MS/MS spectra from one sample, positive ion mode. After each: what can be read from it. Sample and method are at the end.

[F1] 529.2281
83.060 0.03
84.044 0.13 C4H6NO+
91.054 0.08 C7H7+
101.071 0.03
129.066 0.15 C5H9N2O2+
130.050 1.00 C5H8NO3+
131.053 0.02
136.076 0.16 C8H10NO+
147.076 0.12 C5H11N2O3+
247.107 0.05 C13H15N2O3+
248.091 0.08 C13H14NO4+
265.117 0.24 C13H17N2O4+
287.099 0.03
Best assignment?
Composition C26H33N4O8+; not identified further. Likely class: Carboxylic acids and derivatives. Estimated probability 1.00. RT 1.5 min.
Possible structures for C13H16N2O4 [2M+H]+ (probability): Phenylacetylglutamine, NC(=O)CCC(NC(=O)Cc1ccccc1)C(=O)O (0.30) | other (0.70)

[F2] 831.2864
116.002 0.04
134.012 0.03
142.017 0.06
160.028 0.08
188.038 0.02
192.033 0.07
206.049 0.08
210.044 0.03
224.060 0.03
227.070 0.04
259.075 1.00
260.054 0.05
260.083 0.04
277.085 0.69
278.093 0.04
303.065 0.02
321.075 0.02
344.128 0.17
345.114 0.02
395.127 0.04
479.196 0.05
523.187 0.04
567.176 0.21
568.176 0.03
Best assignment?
No annotation. RT 1.5 min.

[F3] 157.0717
55.055 0.06
69.070 0.03
70.065 0.07 C4H8N+ loss of CHN3O2
83.049 0.17
84.081 0.03
86.060 0.02
86.071 0.04 C3H8N3+ loss of C2HNO2
93.070 0.02
97.065 0.03
98.060 0.12
100.039 0.03
110.071 0.09
111.044 0.02
111.055 0.05
111.081 0.03
112.076 0.13
112.112 0.04
114.066 1.00 C4H8N3O+ loss of HNCO
115.069 0.03
116.070 0.08
128.070 0.02
128.107 0.03
140.045 0.04 C5H6N3O2+ loss of NH3
140.070 0.05
140.107 0.02
157.072 0.07 C5H9N4O2+ precursor
Which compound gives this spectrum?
Composition C5H9N4O2+; not identified further. Estimated probability 1.00. RT 1.5 min.

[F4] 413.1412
74.060 0.02 C3H8NO+
120.065 0.19 C4H10NO3+
136.062 1.00 C5H6N5+ protonated adenine
162.041 0.84 C6H4N5O+
201.065 0.08
281.099 0.67 C10H13N6O4+ loss of C5H8O4
282.101 0.05
Best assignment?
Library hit: N6-Threonylcarbamoyladenosine; C15H20N6O8; [M+H]+; O=C(Nc1ncnc2c1ncn2C1OC(CO)C(O)C1O)NC(C(=O)O)C(C)O. Belongs to Nucleosides, nucleotides, and analogues / Purine nucleosides. RT 1.7 min.

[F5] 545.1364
84.044 0.14 C4H6NO+
91.054 0.03
122.027 0.11 C3H8NO2S+
129.066 0.04
130.050 1.00 C5H8NO3+
160.028 0.02
177.032 0.13
177.999 0.10
181.061 0.06 C8H9N2O3+
188.070 0.09 C11H10NO2+
195.026 0.03
199.072 0.17 C8H11N2O4+
223.020 0.08
231.043 0.03
235.020 0.02
237.093 0.02
248.091 0.03
255.101 0.08
259.076 0.11
265.118 0.08 C13H17N2O4+
277.086 0.04
287.098 0.03
289.032 0.08
298.052 0.06
317.112 0.20
351.098 0.02
Identity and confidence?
Likely formula C21H28N4O9S2 ([M+H]+, ion C21H29N4O9S2+). Likely class: Carboxylic acids and derivatives. Estimated probability 0.97. RT 1.7 min.
Possible structures for C21H28N4O9S2 [M+H]+ (probability): NC(CSSCC(NC(=O)CCC(NC(=O)Cc1ccccc1)C(=O)O)C(=O)NCC(=O)O)C(=O)O (in silico) (0.20) | other (0.80)

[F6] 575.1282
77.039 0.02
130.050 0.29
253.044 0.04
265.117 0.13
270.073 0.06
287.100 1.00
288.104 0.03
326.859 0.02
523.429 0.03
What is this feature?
Unassigned. RT 1.7 min.

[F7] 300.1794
57.034 0.34 C3H5O+
60.081 0.11 C3H10N+
61.040 0.06
83.049 0.05 C5H7O+
85.028 0.47 C4H5O2+
93.070 0.05 C7H9+
97.065 0.08 C6H9O+
111.080 0.02
124.076 0.08 C7H10NO+ loss of C8H16O4
130.050 0.05 C5H8NO3+ loss of C10H18O2
138.055 0.10 C7H8NO2+ loss of C8H18O3
139.075 1.00 C8H11O2+ loss of C7H15NO3
140.079 0.04
144.102 0.05 C7H14NO2+ loss of C8H12O3
157.086 0.05 C8H13O3+ loss of C7H13NO2
170.027 0.17
203.107 0.02
213.068 0.09
217.039 0.02
236.091 0.09
241.106 0.13 C12H17O5+ loss of C3H9N
242.047 0.04
255.079 0.02
259.049 0.02
259.075 0.05
300.180 0.88 C15H26NO5+ precursor
What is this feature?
acylcarnitine; CAR 8:2;O; C15H25NO5; [M+H]+. The places of the oxygens and of any double bond are not determined. RT 1.7 min.

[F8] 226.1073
55.018 0.07 C3H3O+ loss of C8H13NO3
69.070 0.24 C5H9+ loss of C6H7NO4
71.049 0.03
72.081 0.03
83.060 0.04
84.044 0.58 C4H6NO+ loss of C7H10O3
86.096 0.07 C5H12N+ loss of C6H4O4
97.065 0.15 C6H9O+ loss of C5H7NO3
101.071 0.03
102.055 0.13 C4H8NO2+ loss of C7H8O2
113.059 0.05 C6H9O2+ loss of C5H7NO2
114.066 0.09
114.091 0.23 C6H12NO+ loss of C5H4O3
115.095 0.02
129.065 0.04
130.050 1.00 C5H8NO3+ loss of C6H8O
131.053 0.02
149.060 0.08 C9H9O2+ loss of C2H7NO2
161.096 0.02
180.101 0.06 C10H14NO2+ loss of CH2O2
181.097 0.03
191.070 0.03
209.045 0.03
209.079 0.02
226.108 0.05 C11H16NO4+ precursor
Which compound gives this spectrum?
Composition C11H16NO4+; not identified further. Likely class: Carboxylic acids and derivatives. Estimated probability 0.99. RT 1.8 min.

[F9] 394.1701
59.050 0.57 C3H7O+
67.055 0.02
79.054 0.14 C6H7+
85.028 0.07 C4H5O2+
91.054 0.04 C7H7+
93.070 0.07 C7H9+
95.013 0.02
95.086 0.02
107.049 0.19 C7H7O+
109.101 0.42 C8H13+
113.023 0.05 C5H5O3+
119.086 0.10 C9H11+
123.044 0.02
123.080 0.02
130.050 0.09
131.034 0.06 C5H7O4+
137.096 0.37 C9H13O+
141.018 0.43 C6H5O4+
147.081 0.08 C10H11O+
159.029 0.11 C6H7O5+
165.091 1.00 C10H13O2+
166.094 0.06
169.049 0.04
183.101 0.27 C10H15O3+
186.052 0.04
199.021 0.04
201.076 0.10 C9H13O5+ loss of C7H15NO5
219.063 0.07
341.122 0.08 C16H21O8+ loss of 2 H2O + NH3
What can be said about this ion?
Likely formula C16H24O10 ([M+NH4]+, ion C16H28NO10+). Estimated probability 0.99. RT 1.8 min.

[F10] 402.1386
61.040 0.09
85.028 0.03
114.066 0.04
123.044 0.07 C7H7O2+
131.049 0.05 C9H7O+
141.018 0.03
147.044 0.06 C9H7O2+
149.060 0.72 C9H9O2+
150.063 0.04
163.076 0.03
191.070 0.27 C11H11O3+
209.081 1.00 C11H13O4+ loss of C6H11NO6
210.084 0.05
226.143 0.04 C12H20NO3+ loss of C5H4O7
237.092 0.02
255.102 0.08 C16H15O3+ loss of CH9NO7
323.030 0.02
What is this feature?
Likely formula C17H20O10 ([M+NH4]+, ion C17H24NO10+). Estimated probability 0.99. RT 1.8 min.
Possible structures for C17H20O10 [M+NH4]+ (probability): O=C1CCC(Cc2ccc(O)c(OC3OC(C(=O)O)C(O)C(O)C3O)c2)O1 (0.18) | O=C1CCC(Cc2ccc(OC3OC(C(=O)O)C(O)C(O)C3O)c(O)c2)O1 (0.10) | other (0.72)

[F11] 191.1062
61.040 0.28
69.070 0.35 C5H9+ loss of C7H6O2
72.081 0.07
84.044 0.09
84.081 0.06
91.054 0.23 C7H7+ loss of C5H8O2
95.085 0.06 C7H11+ loss of C5H4O2
97.065 0.07 C6H9O+ loss of C6H6O
105.070 0.05 C8H9+ loss of C4H6O2
107.049 0.05 C7H7O+ loss of C5H8O
112.112 0.06
115.075 0.12 C6H11O2+ loss of C6H4
117.070 0.16 C9H9+ loss of C3H6O2
124.977 0.06
128.107 0.05
130.050 0.22
130.122 0.10
131.085 1.00 C10H11+ loss of C2H4O2
132.089 0.03
133.065 0.05 C9H9O+ loss of C3H6O
144.102 0.10
145.101 0.37 C11H13+ loss of CH2O2
146.060 0.71
149.023 0.04
149.059 0.04 C9H9O2+ loss of C3H6
149.096 0.04 C10H13O+ loss of C2H2O
149.972 0.09
162.055 0.39
163.058 0.13
167.982 0.07
168.946 0.09
172.097 0.06
173.095 0.10 C12H13O+ loss of H2O
174.055 0.08
175.079 0.18
191.105 0.34 C12H15O2+ precursor
Which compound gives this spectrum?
Composition C12H15O2+; not identified further. Estimated probability 0.99. RT 1.8 min.

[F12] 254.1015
61.040 0.09
76.039 0.16 C2H6NO2+ loss of C10H10O3
81.034 0.18 C5H5O+ loss of C7H11NO4
81.070 0.04 C6H9+ loss of C6H7NO5
87.044 0.06 C4H7O2+ loss of C8H9NO3
94.065 0.05 C6H8N+ loss of C6H8O5
108.044 0.06 C6H6NO+ loss of C6H10O4
110.060 0.05 C6H8NO+ loss of C6H8O4
110.071 0.13
111.044 0.02
120.081 0.03
127.039 0.07 C6H7O3+ loss of C6H9NO2
137.060 1.00 C8H9O2+ loss of C4H7NO3
138.054 0.02
138.063 0.06
146.060 0.05 C9H8NO+ loss of C3H8O4
146.096 0.02
148.076 0.02
152.974 0.04
164.070 0.05 C9H10NO2+ loss of C3H6O3
170.984 0.03
172.076 0.04
176.070 0.07 C10H10NO2+ loss of C2H6O3
177.029 0.06
177.053 0.04
179.070 0.22 C10H11O3+ loss of C2H5NO2
180.101 0.02
188.070 0.12 C11H10NO2+ loss of CH6O3
190.086 0.06 C11H12NO2+ loss of CH2O2 + H2O
192.102 0.05 C11H14NO2+ loss of CH2O3
206.081 0.07 C11H12NO3+ loss of CH4O2
208.097 0.08 C11H14NO3+ loss of CH2O2
218.082 0.09 C12H12NO3+ loss of 2 H2O
236.092 0.09 C12H14NO4+ loss of H2O
236.128 0.05
254.100 0.15 C12H16NO5+ precursor
What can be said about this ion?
Likely formula C12H15NO5 ([M+H]+, ion C12H16NO5+). Likely class: Carboxylic acids and derivatives. Estimated probability 0.92. RT 1.8 min.

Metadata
Organism: Homo sapiens
Acquired on: Q Exactive
Method: C18 RP-UHPLC, positive mode, Q Exactive
Clinical group: type 1 diabetes, overweight
Material: urine
Study: IIN - Seed Urine Data
Tags: Urine, Diabetes, Human
MassIVE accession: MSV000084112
